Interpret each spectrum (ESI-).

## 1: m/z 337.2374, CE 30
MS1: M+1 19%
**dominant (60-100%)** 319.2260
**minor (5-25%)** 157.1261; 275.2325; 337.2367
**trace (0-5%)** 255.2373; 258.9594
The ion is C20H33O4-. Another ion of the same compound would help confirm this. Retention time: 1.8 min.
Fragment ions: m/z 337.2367 C20H33O4- (precursor) | m/z 319.2260 C20H31O3- loss of H2O

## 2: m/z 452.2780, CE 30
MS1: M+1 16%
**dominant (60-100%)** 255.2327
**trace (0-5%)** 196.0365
lysophosphatidylethanolamine; LPE 16:0; C21H44NO7P; [M-H]-. Retention time: 3.2 min.
Fragment ions: m/z 255.2327 C16H31O2-

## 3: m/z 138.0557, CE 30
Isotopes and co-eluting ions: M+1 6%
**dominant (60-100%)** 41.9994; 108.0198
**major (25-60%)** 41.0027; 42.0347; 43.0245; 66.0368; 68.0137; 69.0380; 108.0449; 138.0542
The ion is C7H8NO2-. Retention time: 3.2 min.
Fragment ions: m/z 108.0449 C6H6NO- loss of CH2O | m/z 68.0137 C3H2NO- loss of C4H6O | m/z 42.0347 C2H4N- loss of C5H4O2 | m/z 41.9994 CNO- loss of C6H8O | m/z 41.0027 C2HO- loss of C5H7NO

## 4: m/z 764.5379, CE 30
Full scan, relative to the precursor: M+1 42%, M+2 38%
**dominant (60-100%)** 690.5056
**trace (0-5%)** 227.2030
Lipid PC 30:0 (C38H76NO8P, [M+CH3COO]-); chains and positions are not fixed. Retention time: 2.4 min.
Fragment ions: m/z 690.5056 C37H73NO8P- loss of C3H6O2

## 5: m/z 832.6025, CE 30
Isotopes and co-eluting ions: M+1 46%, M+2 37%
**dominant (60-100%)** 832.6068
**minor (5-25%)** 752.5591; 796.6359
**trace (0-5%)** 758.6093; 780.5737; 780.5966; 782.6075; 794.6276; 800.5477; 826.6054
Lipid HexCer 40:2;O3 (C46H87NO9, [M+Cl]-); chains and positions are not fixed. Another ion of the same compound would help confirm this. Retention time: 1.8 min.
Fragment ions: m/z 832.6068 C46H87ClNO9- (precursor) | m/z 796.6359 C46H86NO9- loss of HCl | m/z 780.5737 C42H83ClNO9- loss of C4H4 | m/z 758.6093 C44H85ClNO6- loss of C2H2O3 | m/z 752.5591 C44H79ClNO6- loss of C2H8O3

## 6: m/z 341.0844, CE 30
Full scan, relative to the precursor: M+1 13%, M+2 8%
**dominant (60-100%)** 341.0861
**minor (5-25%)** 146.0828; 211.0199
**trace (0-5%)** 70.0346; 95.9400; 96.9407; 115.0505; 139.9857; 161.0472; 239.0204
Ion C11H21N2O6S2-, likely [M-H]- of C11H22N2O6S2; structure open. Class: Carboxylic acids and derivatives. Retention time: 1.5 min.
Fragment ions: m/z 341.0861 C11H21N2O6S2- (precursor) | m/z 161.0472 C7H13S2- | m/z 146.0828 C6H12NO3- | m/z 139.9857 C2H6NO2S2- | m/z 115.0505 C4H7N2O2-
Structure candidates for C11H22N2O6S2 [M-H]-, most likely first: CC(C)(CO)C(O)C(=O)NCCC(=O)NCCS(=O)(=O)S (in silico) 12% | not listed 88%

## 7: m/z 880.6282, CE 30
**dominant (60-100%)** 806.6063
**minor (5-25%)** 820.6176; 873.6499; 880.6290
Unassigned. Retention time: 1.8 min.

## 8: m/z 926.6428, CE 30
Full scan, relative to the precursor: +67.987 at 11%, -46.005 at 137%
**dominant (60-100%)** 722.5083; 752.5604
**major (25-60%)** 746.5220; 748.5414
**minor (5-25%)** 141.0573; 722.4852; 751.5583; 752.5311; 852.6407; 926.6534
No annotation. Retention time: 2.3 min.

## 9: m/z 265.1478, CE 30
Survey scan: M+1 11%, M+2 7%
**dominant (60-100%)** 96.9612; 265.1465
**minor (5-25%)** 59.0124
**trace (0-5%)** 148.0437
Ion C12H25O4S-, likely [M-H]- of C12H26O4S; structure open. Retention time: 3.3 min.
Fragment ions: m/z 265.1465 C12H25O4S- (precursor) | m/z 96.9612 HO4S-
Structure candidates for C12H26O4S [M-H]-, most likely first: Dodecyl sulfate, CCCCCCCCCCCCOS(=O)(=O)O 15% | not listed 85%

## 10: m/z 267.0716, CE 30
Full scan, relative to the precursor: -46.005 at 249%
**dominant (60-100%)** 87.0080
The ion is C9H15O9-. Retention time: 2.0 min.
Fragment ions: m/z 87.0080 C3H3O3-

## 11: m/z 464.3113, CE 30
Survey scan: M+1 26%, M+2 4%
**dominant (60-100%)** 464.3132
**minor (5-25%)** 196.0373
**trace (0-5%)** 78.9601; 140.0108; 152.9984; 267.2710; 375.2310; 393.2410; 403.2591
Ion C23H47NO6P-, likely [M-H]- of C23H48NO6P; structure open. Class: Glycerophospholipids. Retention time: 2.1 min.
Fragment ions: m/z 464.3132 C23H47NO6P- (precursor) | m/z 403.2591 C21H40O5P- loss of C2H7NO | m/z 393.2410 C19H38O6P- loss of C4H9N | m/z 375.2310 C19H36O5P- loss of C4H11NO | m/z 267.2710 C18H35O- | m/z 196.0373 C5H11NO5P- | m/z 140.0108 C2H7NO4P- | m/z 78.9601 O3P-

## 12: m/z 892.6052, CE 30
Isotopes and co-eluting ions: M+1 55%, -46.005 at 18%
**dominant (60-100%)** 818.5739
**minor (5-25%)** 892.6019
The ion is C50H87NO10P-. Retention time: 2.3 min.

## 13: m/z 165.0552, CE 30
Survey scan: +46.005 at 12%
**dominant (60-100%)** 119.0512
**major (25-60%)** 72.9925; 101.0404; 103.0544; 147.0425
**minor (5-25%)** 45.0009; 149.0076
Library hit: 3-phenyllactic acid; C9H10O3; [M-H]-; O=C(O)C(O)Cc1ccccc1. Retention time: 1.9 min.
Fragment ions: m/z 119.0512 C8H7O- loss of CH2O2 | m/z 103.0544 C8H7- loss of CH2O3 | m/z 101.0404 C8H5- loss of CH2O2 + H2O | m/z 72.9925 C2HO3- loss of C7H8

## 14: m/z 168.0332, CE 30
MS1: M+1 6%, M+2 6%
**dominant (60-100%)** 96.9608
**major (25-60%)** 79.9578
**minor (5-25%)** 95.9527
Ion C4H10NO4S-, likely [M-H]- of C4H11NO4S; structure open. Retention time: 2.5 min.
Fragment ions: m/z 96.9608 HO4S- loss of C4H9N
Structure candidates for C4H11NO4S [M-H]-, most likely first: [2-(dimethylamino)ethoxy]sulfonic acid, CN(C)CCOS(=O)(=O)O 18% | 2-(ethylamino)ethyl hydrogen sulfate, CCNCCOS(=O)(=O)O 7% | (2-amino-2-methylpropyl) hydrogen sulfate, CC(C)(N)COS(=O)(=O)O 3% | not listed 72%

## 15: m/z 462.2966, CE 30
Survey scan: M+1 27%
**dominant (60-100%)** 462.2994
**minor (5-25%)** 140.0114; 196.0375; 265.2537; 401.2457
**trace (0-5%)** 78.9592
The ion is C23H45NO6P-. Class: Glycerophospholipids. Retention time: 3.0 min.
Fragment ions: m/z 462.2994 C23H45NO6P- (precursor) | m/z 401.2457 C21H38O5P- loss of C2H7NO | m/z 265.2537 C18H33O- | m/z 196.0375 C5H11NO5P- | m/z 140.0114 C2H7NO4P- | m/z 78.9592 O3P-

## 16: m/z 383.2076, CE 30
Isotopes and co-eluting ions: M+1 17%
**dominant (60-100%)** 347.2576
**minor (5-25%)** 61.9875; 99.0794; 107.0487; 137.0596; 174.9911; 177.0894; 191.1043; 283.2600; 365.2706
Not annotated. Retention time: 1.7 min.

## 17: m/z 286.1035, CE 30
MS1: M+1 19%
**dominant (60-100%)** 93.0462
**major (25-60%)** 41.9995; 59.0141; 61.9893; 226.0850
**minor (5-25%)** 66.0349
The ion is C11H16N3O6-. Retention time: 3.3 min.
Fragment ions: m/z 93.0462 C5H5N2- | m/z 66.0349 C4H4N- | m/z 59.0141 C2H3O2- | m/z 41.9995 CNO-

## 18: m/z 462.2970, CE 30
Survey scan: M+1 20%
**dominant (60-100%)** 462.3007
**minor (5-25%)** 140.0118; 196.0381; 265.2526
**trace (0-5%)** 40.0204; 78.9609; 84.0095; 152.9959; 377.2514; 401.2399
The ion is C23H45NO6P-. Class: Glycerophospholipids. Retention time: 2.2 min.
Fragment ions: m/z 462.3007 C23H45NO6P- (precursor) | m/z 265.2526 C18H33O- | m/z 196.0381 C5H11NO5P- | m/z 152.9959 C3H6O5P- | m/z 140.0118 C2H7NO4P- | m/z 84.0095 C3H2NO2- | m/z 40.0204 C2H2N-

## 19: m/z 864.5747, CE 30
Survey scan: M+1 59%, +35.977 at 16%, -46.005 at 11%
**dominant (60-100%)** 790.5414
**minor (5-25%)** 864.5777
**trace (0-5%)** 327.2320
The ion is C48H83NO10P-. Retention time: 2.3 min.

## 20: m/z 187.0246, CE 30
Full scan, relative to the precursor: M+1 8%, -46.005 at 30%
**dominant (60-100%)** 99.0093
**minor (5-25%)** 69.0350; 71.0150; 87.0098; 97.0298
The ion is C7H7O6-. Retention time: 1.5 min.
Fragment ions: m/z 99.0093 C4H3O3- loss of C3H4O3 | m/z 97.0298 C5H5O2- loss of C2H2O4 | m/z 87.0098 C3H3O3- | m/z 71.0150 C3H3O2- | m/z 69.0350 C4H5O-

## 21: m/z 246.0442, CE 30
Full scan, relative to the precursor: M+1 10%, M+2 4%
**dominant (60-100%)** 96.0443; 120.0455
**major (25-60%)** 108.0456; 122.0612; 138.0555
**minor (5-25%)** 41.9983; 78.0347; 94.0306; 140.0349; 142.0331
Ion C9H12NO5S-, likely [M-H]- of C9H13NO5S; structure open. Retention time: 3.2 min.
Fragment ions: m/z 142.0331 C6H8NOS- | m/z 140.0349 C6H6NO3- | m/z 138.0555 C7H8NO2- | m/z 122.0612 C7H8NO- | m/z 120.0455 C7H6NO- | m/z 108.0456 C6H6NO- | m/z 94.0306 C5H4NO- | m/z 78.0347 C5H4N- | m/z 41.9983 CNO-

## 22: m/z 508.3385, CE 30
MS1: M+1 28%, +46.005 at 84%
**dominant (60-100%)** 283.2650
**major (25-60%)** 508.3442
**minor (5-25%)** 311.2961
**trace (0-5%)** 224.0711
lysophosphatidylethanolamine; LPE 20:0; C25H52NO7P; [M-H]-. Branching and the place of the chain on the backbone are not determined. Retention time: 3.1 min.
Fragment ions: m/z 508.3442 C25H51NO7P- (precursor) | m/z 311.2961 C20H39O2- | m/z 283.2650 C18H35O2-

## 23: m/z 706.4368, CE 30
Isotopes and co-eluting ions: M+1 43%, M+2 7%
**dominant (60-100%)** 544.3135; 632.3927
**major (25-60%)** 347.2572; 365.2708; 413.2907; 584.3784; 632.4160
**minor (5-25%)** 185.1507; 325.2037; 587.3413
Level 4: C38H55F2N9O2 | [M-H]-. Retention time: 3.2 min.
Fragment ions: m/z 632.3927 C36H48F2N7O- loss of C2H6N2O | m/z 413.2907 C24H37N4O2- | m/z 185.1507 C7H17N6-

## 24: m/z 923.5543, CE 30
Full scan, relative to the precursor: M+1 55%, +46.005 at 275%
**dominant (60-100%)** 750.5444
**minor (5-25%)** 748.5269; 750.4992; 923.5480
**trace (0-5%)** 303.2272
Unassigned. Retention time: 2.0 min.

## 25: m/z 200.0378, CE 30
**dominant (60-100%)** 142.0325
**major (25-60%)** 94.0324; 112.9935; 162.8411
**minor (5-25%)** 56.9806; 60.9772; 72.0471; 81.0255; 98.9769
The ion is C8H10NO3S-. Another ion of the same compound would help confirm this. Retention time: 3.1 min.
Fragment ions: m/z 142.0325 C6H8NOS- loss of C2H2O2 | m/z 112.9935 C4H3NOS-• | m/z 56.9806 C2HS-

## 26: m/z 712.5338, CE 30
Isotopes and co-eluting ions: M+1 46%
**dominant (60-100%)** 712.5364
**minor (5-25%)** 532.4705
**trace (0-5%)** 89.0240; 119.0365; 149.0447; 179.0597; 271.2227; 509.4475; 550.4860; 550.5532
The ion is C40H74NO9-. Retention time: 1.9 min.
Fragment ions: m/z 712.5364 C40H74NO9- (precursor) | m/z 550.5532 C36H72NO2- | m/z 550.4860 C34H64NO4- | m/z 179.0597 C9H9NO3-• | m/z 149.0447 C5H9O5- | m/z 119.0365 C7H5NO-• | m/z 89.0240 C3H5O3-

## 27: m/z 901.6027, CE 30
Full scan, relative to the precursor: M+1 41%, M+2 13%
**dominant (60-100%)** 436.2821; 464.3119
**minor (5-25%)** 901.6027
The ion is C44H91N2O12P2-. Another ion of the same compound would help confirm this. Retention time: 3.0 min.
Fragment ions: m/z 901.6027 C44H91N2O12P2- (precursor) | m/z 436.2821 C21H43NO6P-

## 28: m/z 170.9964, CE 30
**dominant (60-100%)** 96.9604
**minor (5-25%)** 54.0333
The ion is C3H7O6S-. Retention time: 1.8 min.
Fragment ions: m/z 96.9604 HO4S- loss of C3H6O2

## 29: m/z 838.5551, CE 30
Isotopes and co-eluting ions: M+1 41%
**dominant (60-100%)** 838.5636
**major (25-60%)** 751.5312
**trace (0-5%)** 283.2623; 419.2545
Lipid PS 40:4 (C46H82NO10P, [M-H]-); chains and positions are not fixed. Retention time: 3.0 min.
Fragment ions: m/z 838.5636 C46H81NO10P- (precursor) | m/z 419.2545 C21H40O6P- | m/z 283.2623 C18H35O2-

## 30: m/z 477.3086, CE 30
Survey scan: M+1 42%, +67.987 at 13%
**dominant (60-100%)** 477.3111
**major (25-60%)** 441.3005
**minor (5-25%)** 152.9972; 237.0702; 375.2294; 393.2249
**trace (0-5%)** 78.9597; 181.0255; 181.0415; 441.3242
No annotation. Retention time: 2.9 min.

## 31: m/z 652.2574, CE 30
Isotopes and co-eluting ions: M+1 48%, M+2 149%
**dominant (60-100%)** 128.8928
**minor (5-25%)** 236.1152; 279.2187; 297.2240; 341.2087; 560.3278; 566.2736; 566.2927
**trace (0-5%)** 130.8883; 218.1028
No annotation. Retention time: 3.1 min.

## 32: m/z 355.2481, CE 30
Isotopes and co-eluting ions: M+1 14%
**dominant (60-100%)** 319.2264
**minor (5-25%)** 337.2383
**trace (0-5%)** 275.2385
Ion C20H35O5-, likely [M-H]- of C20H36O5; structure open. Retention time: 1.8 min.
Fragment ions: m/z 337.2383 C20H33O4- loss of H2O | m/z 319.2264 C20H31O3- loss of 2 H2O | m/z 275.2385 C19H31O- loss of CH4O4
Structure candidates for C20H36O5 [M-H]-, most likely first: 13,14-dihydro Prostaglandin E1, CCCCCC(O)CCC1C(O)CC(=O)C1CCCCCCC(=O)O 12% | not listed 88%

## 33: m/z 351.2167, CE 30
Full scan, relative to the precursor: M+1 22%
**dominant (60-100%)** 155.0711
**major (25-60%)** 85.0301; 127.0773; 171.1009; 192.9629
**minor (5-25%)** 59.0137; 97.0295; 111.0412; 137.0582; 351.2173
The ion is C20H31O5-. Retention time: 2.5 min.
Fragment ions: m/z 351.2173 C20H31O5- (precursor) | m/z 155.0711 C8H11O3- | m/z 127.0773 C7H11O2- | m/z 97.0295 C5H5O2- | m/z 85.0301 C4H5O2- | m/z 59.0137 C2H3O2-

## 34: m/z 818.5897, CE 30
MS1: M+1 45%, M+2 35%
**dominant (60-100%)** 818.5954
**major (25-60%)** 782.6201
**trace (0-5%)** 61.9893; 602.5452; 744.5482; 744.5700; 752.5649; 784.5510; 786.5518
Lipid HexCer 39:2;O3 (C45H85NO9, [M+Cl]-); chains and positions are not fixed. Another ion of the same compound would help confirm this. Retention time: 1.8 min.
Fragment ions: m/z 818.5954 C45H85ClNO9- (precursor) | m/z 784.5510 C44H79ClNO8- loss of CH6O | m/z 782.6201 C45H84NO9- loss of HCl | m/z 752.5649 C44H79ClNO6- loss of CH6O3

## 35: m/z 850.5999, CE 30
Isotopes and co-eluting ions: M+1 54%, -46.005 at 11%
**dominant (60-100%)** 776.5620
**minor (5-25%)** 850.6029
The ion is C46H85NNaO11-. Another ion of the same compound would help confirm this. Retention time: 1.8 min.
Fragment ions: m/z 850.6029 C46H85NNaO11- (precursor) | m/z 776.5620 C43H79NNaO9- loss of C3H6O2

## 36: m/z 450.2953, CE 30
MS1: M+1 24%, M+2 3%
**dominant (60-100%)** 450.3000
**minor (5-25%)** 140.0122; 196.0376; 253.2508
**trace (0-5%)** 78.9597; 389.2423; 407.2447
The ion is C22H45NO6P-. Retention time: 3.0 min.
Fragment ions: m/z 450.3000 C22H45NO6P- (precursor) | m/z 196.0376 C5H11NO5P- | m/z 140.0122 C2H7NO4P- | m/z 78.9597 O3P-

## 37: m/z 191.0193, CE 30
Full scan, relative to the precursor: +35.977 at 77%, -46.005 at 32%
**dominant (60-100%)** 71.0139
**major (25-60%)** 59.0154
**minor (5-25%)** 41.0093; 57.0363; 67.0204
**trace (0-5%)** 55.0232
The ion is C6H7O7-. Retention time: 1.7 min.
Fragment ions: m/z 71.0139 C3H3O2-

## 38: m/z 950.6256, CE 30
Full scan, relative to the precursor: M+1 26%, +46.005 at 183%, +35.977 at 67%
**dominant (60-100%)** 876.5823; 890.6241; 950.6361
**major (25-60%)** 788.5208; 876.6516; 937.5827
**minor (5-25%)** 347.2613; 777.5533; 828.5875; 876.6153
Not annotated. Retention time: 2.2 min.

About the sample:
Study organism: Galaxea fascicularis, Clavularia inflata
Instrument: ABI Sciex 6600 TripleTOF
Time: 72 h
Material: whole coral holobiont
Treatment: heat stress (33 °C)
Method: HILIC, negative mode
Run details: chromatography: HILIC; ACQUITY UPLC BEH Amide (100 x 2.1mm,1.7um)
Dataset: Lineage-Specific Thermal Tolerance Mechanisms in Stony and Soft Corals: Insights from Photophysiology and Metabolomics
